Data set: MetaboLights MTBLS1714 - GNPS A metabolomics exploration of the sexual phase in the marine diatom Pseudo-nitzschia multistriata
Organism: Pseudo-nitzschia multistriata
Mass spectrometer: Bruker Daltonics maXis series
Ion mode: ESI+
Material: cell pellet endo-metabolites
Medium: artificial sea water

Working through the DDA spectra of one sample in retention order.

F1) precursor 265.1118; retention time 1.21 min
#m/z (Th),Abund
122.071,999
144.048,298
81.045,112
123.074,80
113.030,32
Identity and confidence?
The ion is C12H17N4OS+. Class: Diazines.
Peaks:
  144.048 C6H10NOS+
  122.071 C6H8N3+
  81.045 C4H5N2+

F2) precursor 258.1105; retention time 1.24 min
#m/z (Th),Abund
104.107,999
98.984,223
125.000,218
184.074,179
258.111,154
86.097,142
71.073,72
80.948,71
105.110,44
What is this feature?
Putatively Glycero-3-phosphocholine (C8H21NO6P, [M]+): C[N+](C)(C)CCOP(=O)(O)OCC(O)CO Stereochemistry is not determined. Belongs to Glycerophospholipids.
Peaks:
  258.111 C8H21NO6P+ (precursor)
  184.074 C5H15NO4P+ loss of C3H6O2
  125.000 C2H6O4P+
  104.107 C5H14NO+
  98.984 H4O4P+
  86.097 C5H12N+

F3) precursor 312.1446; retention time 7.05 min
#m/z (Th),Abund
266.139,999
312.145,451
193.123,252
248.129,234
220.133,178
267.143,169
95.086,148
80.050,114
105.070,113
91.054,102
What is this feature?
[M+H]+, C15H21NO6, CC(=CC=CC(C)C(=O)O)C1CNC(C(=O)O)C1CC(=O)O, 3-Pyrrolidineacetic acid, 2-carboxy-4-[(1Z,3E,5R)-5-carboxy-1-methyl-1,3-hexadien-1-yl]-, (2S,3S,4S)- [level 2]. Compound class: Carboxylic acids and derivatives.
Peaks:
  312.145 C15H22NO6+ (precursor)
  266.139 C14H20NO4+ loss of CH2O2
  248.129 C14H18NO3+ loss of CH2O2 + H2O
  220.133 C13H18NO2+ loss of C2H4O4
  193.123 C12H17O2+
  95.086 C7H11+
  80.050 C5H6N+

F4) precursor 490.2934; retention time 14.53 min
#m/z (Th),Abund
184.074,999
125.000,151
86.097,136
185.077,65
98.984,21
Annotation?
The ion is C24H45NO7P+. Class: Glycerophospholipids.
Peaks:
  184.074 C5H15NO4P+
  125.000 C2H6O4P+
  86.097 C5H12N+

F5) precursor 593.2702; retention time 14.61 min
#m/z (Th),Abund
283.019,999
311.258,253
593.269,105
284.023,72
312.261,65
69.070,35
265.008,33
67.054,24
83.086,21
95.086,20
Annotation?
Ion C25H47NaO12P+, likely [M+Na]+ of C25H47O12P; structure open. Class: Glycerophospholipids.
Peaks:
  593.269 C25H47NaO12P+ (precursor)
  311.258 C19H35O3+
  283.019 C6H13NaO9P+

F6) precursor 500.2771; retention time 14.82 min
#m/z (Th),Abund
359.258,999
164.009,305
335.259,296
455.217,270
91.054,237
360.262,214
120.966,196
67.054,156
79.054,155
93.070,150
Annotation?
Fragments are those of a lysophosphatidylethanolamine. Mass fits LPE 20:5, C25H42NO7P, as [M+H]+. The chain is known only by its carbons and double bonds.
Peaks:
  359.258 C23H35O3+
  335.259 C21H35O3+
  93.070 C7H9+
  91.054 C7H7+
  79.054 C6H7+
  67.054 C5H7+

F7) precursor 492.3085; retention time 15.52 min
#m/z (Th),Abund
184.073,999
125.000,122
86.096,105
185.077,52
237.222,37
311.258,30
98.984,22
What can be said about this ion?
The ion is C24H47NO7P+. Class: Glycerophospholipids.
Peaks:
  184.073 C5H15NO4P+
  125.000 C2H6O4P+
  86.096 C5H12N+

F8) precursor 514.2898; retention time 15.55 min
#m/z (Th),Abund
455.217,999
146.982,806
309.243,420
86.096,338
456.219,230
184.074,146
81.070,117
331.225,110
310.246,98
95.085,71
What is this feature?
The ion is C24H46NNaO7P+. Class: Glycerophospholipids.
Peaks:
  455.217 C21H37NaO7P+ loss of C3H9N
  331.225 C19H32NaO3+
  309.243 C19H33O3+
  146.982 C2H5NaO4P+
  95.085 C7H11+
  86.096 C5H12N+
  81.070 C6H9+

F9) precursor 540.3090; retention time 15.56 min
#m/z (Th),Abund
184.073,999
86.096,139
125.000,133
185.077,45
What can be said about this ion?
The ion is C28H47NO7P+.
Peaks:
  184.073 C5H15NO4P+
  125.000 C2H6O4P+
  86.096 C5H12N+

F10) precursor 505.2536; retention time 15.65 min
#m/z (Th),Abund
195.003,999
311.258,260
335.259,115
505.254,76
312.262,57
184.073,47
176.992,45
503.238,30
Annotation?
Ion C22H43NaO9P+, likely [M+Na]+ of C22H43O9P; structure open. Class: Glycerophospholipids.
Peaks:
  505.254 C22H43NaO9P+ (precursor)
  335.259 C21H35O3+
  311.258 C19H35O3+
  195.003 C3H9NaO6P+
  176.992 C3H7NaO5P+

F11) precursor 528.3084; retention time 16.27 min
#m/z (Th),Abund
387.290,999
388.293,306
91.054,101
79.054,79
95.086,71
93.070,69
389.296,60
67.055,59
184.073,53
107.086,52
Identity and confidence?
The ion is C27H47NO7P+. Class: Glycerophospholipids.
Peaks:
  387.290 C25H39O3+
  184.073 C5H15NO4P+
  107.086 C8H11+
  95.086 C7H11+
  93.070 C7H9+
  91.054 C7H7+
  79.054 C6H7+
  67.055 C5H7+

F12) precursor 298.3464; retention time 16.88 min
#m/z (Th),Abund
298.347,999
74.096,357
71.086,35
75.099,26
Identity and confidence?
The ion is C20H44N+. Class: Organonitrogen compounds.
Peaks:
  298.347 C20H44N+ (precursor)
  74.096 C4H12N+
  71.086 C5H11+

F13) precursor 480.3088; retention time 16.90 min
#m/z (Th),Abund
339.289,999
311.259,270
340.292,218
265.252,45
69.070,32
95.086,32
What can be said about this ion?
[M+H]+ of LPE 18:1, C23H46NO7P (rule-based lipid annotation).
Peaks:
  339.289 C21H39O3+
  311.259 C19H35O3+
  265.252 C18H33O+

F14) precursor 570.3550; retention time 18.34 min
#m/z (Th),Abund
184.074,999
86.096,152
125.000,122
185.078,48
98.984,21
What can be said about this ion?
The ion is C30H53NO7P+. Class: Glycerophospholipids.
Peaks:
  184.074 C5H15NO4P+
  125.000 C2H6O4P+
  86.096 C5H12N+

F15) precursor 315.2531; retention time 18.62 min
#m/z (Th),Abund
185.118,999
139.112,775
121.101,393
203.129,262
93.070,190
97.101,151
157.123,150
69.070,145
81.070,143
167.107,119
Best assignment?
Putatively Dibutyl sebacate (C18H34O4, [M+H]+): CCCCOC(=O)CCCCCCCCC(=O)OCCCC Stereochemistry is not determined. Compound class: Lipids and lipid-like molecules > Fatty Acyls.
Peaks:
  203.129 C10H19O4+
  185.118 C10H17O3+
  167.107 C10H15O2+
  157.123 C9H17O2+ (piece *CCCCC(=O)OCCCC)
  139.112 C9H15O+
  121.101 C9H13+
  97.101 C7H13+
  93.070 C7H9+
  81.070 C6H9+
  69.070 C5H9+

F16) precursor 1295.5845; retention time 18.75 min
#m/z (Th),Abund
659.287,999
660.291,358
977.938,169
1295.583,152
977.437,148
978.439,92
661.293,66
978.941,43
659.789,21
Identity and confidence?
Not annotated.

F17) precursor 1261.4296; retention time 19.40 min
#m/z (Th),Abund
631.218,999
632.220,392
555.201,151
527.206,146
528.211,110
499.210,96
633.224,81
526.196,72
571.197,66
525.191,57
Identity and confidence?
Unknown.

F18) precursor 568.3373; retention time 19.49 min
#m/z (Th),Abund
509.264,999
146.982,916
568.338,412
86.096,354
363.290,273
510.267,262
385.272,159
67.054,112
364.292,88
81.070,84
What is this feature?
Lipid LPC 20:3 (C28H52NO7P, [M+Na]+); chains and positions are not fixed.
Peaks:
  568.338 C28H52NNaO7P+ (precursor)
  509.264 C25H43NaO7P+ loss of C3H9N
  363.290 C23H39O3+
  146.982 C2H5NaO4P+
  86.096 C5H12N+
  81.070 C6H9+
  67.054 C5H7+
